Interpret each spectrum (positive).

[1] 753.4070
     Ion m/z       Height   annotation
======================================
     127.040         0.24    C6H7O3+
     175.148         0.22    C13H19+
     187.148         0.35    C14H19+
     189.164         0.24    C14H21+
     201.164         0.49    C15H21+
     203.180         0.42    C15H23+
     205.159         0.41   C14H21O+
     221.154         0.26  C14H21O2+
     247.169         0.40  C16H23O2+
     405.316         0.44   C29H41O+
     423.327         0.44  C29H43O2+
     433.311         0.20  C30H41O2+
     451.321         0.63  C30H43O3+
     469.332         1.00  C30H45O4+
ID: C39H61O14+; most likely C39H60O14 as [M+H]+. No structure assigned. (p = 0.97). Elutes at 342 s.

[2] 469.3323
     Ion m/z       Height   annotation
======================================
     133.101         0.30    C10H13+
     147.117         0.35    C11H15+
     161.133         0.32    C12H17+
     175.149         0.31    C13H19+
     187.148         0.63    C14H19+
     201.164         1.00    C15H21+
     203.143         0.43   C14H19O+
     203.180         0.60    C15H23+
     205.159         0.58   C14H21O+
     247.170         0.42
     405.316         0.54 C29H41O+ (loss of CH2O2 + H2O)
     423.326         0.57
     451.321         0.46 C30H43O3+ (loss of H2O)
     469.332         0.97  precursor
ID: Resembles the [M+H]+ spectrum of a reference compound (C=C(C)C1CCC2(C(=O)O)CCC3(C)C(CCC4C5(C)CCC(=O)C(C)(C)C5C(O)CC43C)C12, m/z 471.3469); the precursor differs by -H2. Formula C30H44O4, [M+H]+. Treat the relationship as a lead only. Possibly an in-source product of scan 1. Elutes at 342 s.

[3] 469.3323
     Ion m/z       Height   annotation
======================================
      83.050         0.78
     161.133         0.51    C12H17+
     175.148         0.28    C13H19+
     187.148         0.40    C14H19+
     189.164         0.28    C14H21+
     199.148         0.32    C15H19+
     201.164         0.64    C15H21+
     203.143         0.28   C14H19O+
     205.159         0.55   C14H21O+
     249.149         0.31
     405.316         0.46 C29H41O+ (loss of CH2O2 + H2O)
     423.326         0.35
     451.321         0.38 C30H43O3+ (loss of H2O)
     469.332         1.00  precursor
ID: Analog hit: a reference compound | C=C(C)C1CCC2(C(=O)O)CCC3(C)C(CCC4C5(C)CCC(=O)C(C)(C)C5C(O)CC43C)C12 | [M+H]+ | delta -2.0157 | -H2. That gives C30H44O4 ([M+H]+). Treat the relationship as a lead only. Elutes at 347 s.

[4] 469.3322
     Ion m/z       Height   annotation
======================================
      83.050         0.70
     147.117         0.34    C11H15+
     161.133         0.63    C12H17+
     173.133         0.36    C13H17+
     187.148         0.62    C14H19+
     199.149         0.33    C15H19+
     201.164         0.84    C15H21+
     203.143         0.33   C14H19O+
     205.159         0.81   C14H21O+
     219.175         0.36   C15H23O+
     405.316         0.60 C29H41O+ (loss of CH2O2 + H2O)
     423.326         0.78
     451.322         0.53 C30H43O3+ (loss of H2O)
     469.332         1.00  precursor
ID: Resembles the [M+H]+ spectrum of a known compound (C=C(C)C1CCC2(C(=O)O)CCC3(C)C(CCC4C5(C)CCC(=O)C(C)(C)C5C(O)CC43C)C12, m/z 471.3469); the precursor differs by -H2. That gives C30H44O4 ([M+H]+). The link is tentative. Elutes at 347 s.

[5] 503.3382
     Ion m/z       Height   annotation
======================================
     173.133         0.36    C13H17+
     175.148         0.34    C13H19+
     187.148         1.00    C14H19+
     191.143         0.32   C13H19O+
     201.164         0.67    C15H21+
     203.143         0.37   C14H19O+
     205.159         0.38   C14H21O+
     219.138         0.43  C14H19O2+
     221.154         0.48  C14H21O2+
     409.310         0.39 C28H41O2+ (loss of C2H6O4)
     421.311         0.98 C29H41O2+ (loss of CH6O4)
     439.321         1.00 C29H43O3+ (loss of CH2O2 + H2O)
     457.332         0.57 C29H45O4+ (loss of CH2O2)
     467.316         0.37 C30H43O4+ (loss of 2 H2O)
ID: C30H47O6+; most likely C30H46O6 as [M+H]+. No structure assigned. (p = 0.76). Elutes at 348 s.

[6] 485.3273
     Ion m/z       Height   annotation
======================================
     119.086         0.26     C9H11+
     173.133         0.27    C13H17+
     187.148         0.75    C14H19+
     191.143         0.32   C13H19O+
     199.148         0.28    C15H19+
     201.164         0.61    C15H21+
     219.139         0.26  C14H19O2+
     221.154         0.30  C14H21O2+
     403.301         0.45 C29H39O+ (loss of CH6O4)
     421.310         1.00 C29H41O2+ (loss of CH2O2 + H2O)
     439.320         0.62 C29H43O3+ (loss of CH2O2)
     449.305         0.43 C30H41O3+ (loss of 2 H2O)
     467.316         0.57 C30H43O4+ (loss of H2O)
     485.328         0.76  precursor
ID: The ion is C30H45O5+. Class: Prenol lipids. (p = 1.00). Elutes at 349 s.

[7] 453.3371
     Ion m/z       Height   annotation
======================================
     107.086         0.25     C8H11+
     177.164         0.29    C13H21+
     187.148         0.59    C14H19+
     189.164         0.46    C14H21+
     191.180         0.26    C14H23+
     201.164         0.63    C15H21+
     203.180         0.37    C15H23+
     205.159         0.63   C14H21O+
     213.164         0.26    C16H21+
     219.175         0.53   C15H23O+
     235.170         0.24  C15H23O2+
     407.331         1.00 C29H43O+ (loss of CH2O2)
     435.327         0.25 C30H43O2+ (loss of H2O)
     453.337         0.79  precursor
ID: The ion is C30H45O3+. Class: Prenol lipids. (p = 1.00). Elutes at 350 s.

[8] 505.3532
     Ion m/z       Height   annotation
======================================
     187.149         0.09    C14H19+
     203.143         0.08   C14H19O+
     205.159         0.23   C14H21O+
     223.170         0.52  C14H23O2+
     329.066         0.08
     333.934         0.09
     333.973         0.10
     405.264         1.00  C24H37O5+
     423.326         0.10 C29H43O2+ (loss of CH6O4)
     441.336         0.54 C29H45O3+ (loss of CH2O2 + H2O)
     459.349         0.17 C29H47O4+ (loss of CH2O2)
     469.336         0.09
     487.342         0.20 C30H47O5+ (loss of H2O)
     505.353         0.10  precursor
ID: The ion is C30H49O6+. (p = 1.00). Elutes at 352 s.

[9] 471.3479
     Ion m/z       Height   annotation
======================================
     135.117         0.11    C10H15+
     147.117         0.21    C11H15+
     177.164         0.14    C13H21+
     187.148         0.31    C14H19+
     189.165         0.18
     201.164         0.87    C15H21+
     203.180         0.10    C15H23+
     205.159         1.00   C14H21O+
     207.174         0.17   C14H23O+
     219.174         0.13   C15H23O+
     407.331         0.47 C29H43O+ (loss of CH2O2 + H2O)
     425.342         0.27 C29H45O2+ (loss of CH2O2)
     453.336         0.14 C30H45O3+ (loss of H2O)
     471.347         0.12  precursor
ID: The ion is C30H47O4+. Class: Prenol lipids. (p = 1.00). Elutes at 353 s.

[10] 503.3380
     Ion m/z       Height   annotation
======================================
     175.148         0.07    C13H19+
     185.133         0.08    C14H17+
     187.149         0.11    C14H19+
     203.144         0.20   C14H19O+
     221.154         0.14  C14H21O2+
     249.149         0.09  C15H21O3+
     371.259         0.13  C24H35O3+
     403.248         1.00  C24H35O5+
     421.310         0.30 C29H41O2+ (loss of CH6O4)
     439.321         0.89 C29H43O3+ (loss of CH2O2 + H2O)
     441.337         0.10 C29H45O3+ (loss of CH2O3)
     457.332         0.13 C29H45O4+ (loss of CH2O2)
     467.314         0.07 C30H43O4+ (loss of 2 H2O)
     485.328         0.12 C30H45O5+ (loss of H2O)
ID: The ion is C30H47O6+. (p = 1.00). Elutes at 357 s.

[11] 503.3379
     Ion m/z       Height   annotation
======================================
      81.071         0.11      C6H9+
      83.086         0.11     C6H11+
     187.148         0.13    C14H19+
     203.143         0.20   C14H19O+
     205.160         0.15   C14H21O+
     219.138         0.19  C14H19O2+
     221.154         0.11  C14H21O2+
     299.062         0.11
     403.247         1.00  C24H35O5+
     403.297         0.11
     421.310         0.32 C29H41O2+ (loss of CH6O4)
     439.322         0.99 C29H43O3+ (loss of CH2O2 + H2O)
     457.331         0.30 C29H45O4+ (loss of CH2O2)
     485.327         0.16 C30H45O5+ (loss of H2O)
ID: The ion is C30H47O6+. (p = 1.00). Elutes at 358 s.

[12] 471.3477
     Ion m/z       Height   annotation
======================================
     147.117         0.41    C11H15+
     161.133         0.21    C12H17+
     177.164         0.23    C13H21+
     187.148         0.43    C14H19+
     189.164         0.35    C14H21+
     201.164         1.00    C15H21+
     205.159         0.67   C14H21O+
     207.174         0.24   C14H23O+
     219.175         0.29   C15H23O+
     407.332         0.70 C29H43O+ (loss of CH2O2 + H2O)
     425.342         0.53 C29H45O2+ (loss of CH2O2)
     435.327         0.24 C30H43O2+ (loss of 2 H2O)
     453.337         0.44 C30H45O3+ (loss of H2O)
     471.349         0.42  precursor
ID: The ion is C30H47O4+. Class: Prenol lipids. (p = 1.00). Elutes at 359 s.
Structure candidates, most likely first: euscaphic acid, CC1CCC2(C(=O)O)CCC3(C)C(=CCC4C5(C)CC(O)C(O)C(C)(C)C5CCC43C)C2C1(C)O as [M+H-H2O]+, p=0.30; Goreishic acid I, CC1=C2C3=CCC4C5(C)CC(O)C(O)C(C)(C)C5CCC4(C)C3(C)CCC2(C(=O)O)CCC1C as [M+H]+, p=0.04; 3-Oxopomolic acid, CC1CCC2(C(=O)O)CCC3(C)C(=CCC4C5(C)CCC(=O)C(C)(C)C5CCC43C)C2C1(C)O as [M+H]+, p=0.03; something else, p=0.63

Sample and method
Organism or sample type: Monarda punctata
MS platform: Orbitrap Fusion
Study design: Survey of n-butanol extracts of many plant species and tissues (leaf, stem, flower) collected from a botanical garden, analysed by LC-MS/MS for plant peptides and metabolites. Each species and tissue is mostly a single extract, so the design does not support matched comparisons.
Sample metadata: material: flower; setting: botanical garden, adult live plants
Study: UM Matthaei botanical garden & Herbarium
